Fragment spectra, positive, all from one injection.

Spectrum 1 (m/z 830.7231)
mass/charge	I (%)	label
531.4390	3	C34H59O4+
533.4562	10	C34H61O4+
535.4691	10
545.4566	5	C35H61O4+
559.4663	16
571.4685	6
573.4870	11	C37H65O4+
575.5005	8
587.5007	3	C38H67O4+
601.5162	4
689.6391	10
813.6861	7
823.6780	6
830.7169	100	precursor
Assignment: Level 4: C52H96NO6+. Eluted at 9.9 min.

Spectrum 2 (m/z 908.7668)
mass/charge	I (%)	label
561.4899	5	C36H65O4+
563.5010	17	C36H67O4+
587.4960	4	C37H65NO4+•
601.5110	2
609.4880	3	C40H65O4+
611.4957	2
621.4868	2	C41H65O4+
623.5043	3	C41H67O4+
637.5179	3	C42H69O4+
649.5166	3	C43H69O4+
826.6926	25	C52H92NO6+
849.6187	2
891.7369	6
908.7647	100	precursor
Assignment: The ion is best explained as C58H102NO6+. Eluted at 10.2 min.

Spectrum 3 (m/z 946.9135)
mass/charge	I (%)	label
591.5667	5
619.5995	100	C41H79O3+
647.6311	12	C43H83O3+
659.5929	12
673.6501	4
929.8859	9	C61H117O5+
946.9135	63	precursor
Assignment: Ion C61H120NO5+, likely [M+NH4]+ of C61H116O5; structure open. Likely class: Glycerolipids. Confidence 1.00. Eluted at 11.8 min.

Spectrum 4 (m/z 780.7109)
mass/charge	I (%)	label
481.4212	6
493.4218	2
495.4365	4
507.4379	20
509.4547	27	C32H61O4+
521.4548	30	C33H61O4+
523.4714	5	C33H63O4+
535.4717	26	C34H63O4+
537.4902	10	C34H65O4+
549.4902	7	C35H65O4+
563.5075	4	C36H67O4+
577.5160	3
745.6002	1
780.7021	100	precursor
Assignment: TG 45:1, C48H90O6, [M+NH4]+ (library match). Eluted at 10.0 min.

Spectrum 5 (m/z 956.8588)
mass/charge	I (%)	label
573.4815	1
599.5010	3	C39H67O4+
601.5164	11	C39H69O4+
603.5319	2	C39H71O4+
605.5488	3	C39H73O4+
629.5473	9
631.5633	4	C41H75O4+
655.5602	3
657.5786	19	C43H77O4+
659.5950	15	C43H79O4+
685.6135	2	C45H81O4+
871.7698	10	C55H101NO6+•
939.8334	8	C61H111O6+
956.8590	100	precursor
Assignment: Composition C61H114NO6+; not identified further. Confidence 1.00. Eluted at 11.0 min.

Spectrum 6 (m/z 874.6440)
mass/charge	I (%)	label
184.0726	4	C5H15NO4P+
575.5019	11	C37H67O4+
577.5168	4	C37H69O4+
601.5168	5	C39H69O4+
603.5361	4	C39H71O4+
689.6403	100
Assignment: Composition C48H93NO10P+; not identified further. Confidence 0.98. Eluted at 14.6 min.

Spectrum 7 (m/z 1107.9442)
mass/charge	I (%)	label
628.6043	10	C42H78NO2+
646.6132	8	C42H80NO3+
1031.8973	3
1072.9103	100	C66H122NO9+
1086.8824	3
1090.9203	43	C66H124NO10+
1107.9606	16	precursor
Assignment: Composition C66H127N2O10+; not identified further. Another ion of the same compound would help confirm this. Confidence 0.93. Eluted at 9.8 min.

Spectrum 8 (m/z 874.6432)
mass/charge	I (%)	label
184.0733	6	C5H15NO4P+
575.5023	17	C37H67O4+
577.5170	7	C37H69O4+
601.5159	8
603.5305	7
689.6412	100
Assignment: Composition C48H93NO10P+; not identified further. Confidence 0.98. Eluted at 13.5 min.

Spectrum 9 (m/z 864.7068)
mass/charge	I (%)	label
519.4412	12	C33H59O4+
543.4391	2	C35H59O4+
549.4871	4	C35H65O4+
551.5024	2	C35H67O4+
565.4802	5	C35H65O5+
577.5163	6
591.4963	16	C37H67O5+
593.4564	3	C39H61O4+
593.5054	2	C36H67NO5+•
597.4863	3	C39H65O4+
621.4879	2	C41H65O4+
847.6882	2	C55H91O6+
847.7349	6
864.7106	100	precursor
Assignment: [M+NH4]+ of TG 52:8, C55H90O6 (rule-based lipid annotation). Eluted at 9.6 min.

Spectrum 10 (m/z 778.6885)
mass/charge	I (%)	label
221.0472	6
473.3285	6
479.4081	8	C30H55O4+
481.4231	6	C30H57O4+
505.4233	9	C32H57O4+
507.4389	24	C32H59O4+
519.4410	10	C33H59O4+
521.4534	8
523.4696	6
533.4584	9	C34H61O4+
535.4687	10
561.4832	5
743.6180	22
778.6877	100	precursor
Assignment: Composition C48H92NO6+; not identified further. Likely class: Glycerolipids. Confidence 1.00. Eluted at 9.8 min.

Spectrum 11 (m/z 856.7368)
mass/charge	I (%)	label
184.0739	3	C9H12O4+•
547.4672	4
557.4572	3	C36H61O4+
559.4716	12	C36H63O4+
561.4859	14	C36H65O4+
571.4702	7	C37H63O4+
573.4847	6
585.4860	10	C38H65O4+
587.5043	1	C38H67O4+
597.4854	6	C39H65O4+
599.5013	5	C39H67O4+
601.5165	4	C39H69O4+
839.7070	10
856.7328	100	precursor
Assignment: Level 4: C54H98NO6+. Eluted at 10.0 min.

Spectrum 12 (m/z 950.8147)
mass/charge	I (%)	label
313.2541	2	C22H33O+
339.2888	2	C21H39O3+
575.5012	1	C37H67O4+
577.5169	4	C37H69O4+
601.5182	4	C39H69O4+
603.5337	22	C39H71O4+
627.5320	1	C41H71O4+
629.5469	4
651.5329	20	C43H71O4+
653.5481	4	C43H73O4+
677.5480	2	C45H73O4+
915.7778	1	C61H103O5+
933.7861	12
950.8124	100	precursor
Assignment: Composition C61H108NO6+; not identified further. Confidence 1.00. Eluted at 10.5 min.

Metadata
Source: Mus musculus
Strain: BL6 (C57BL/6J)
Genotype: wild type
Material: sciatic nerve
Treatment: control diet
Method: QTOF positive mode
Time: 36 weeks of age
Project: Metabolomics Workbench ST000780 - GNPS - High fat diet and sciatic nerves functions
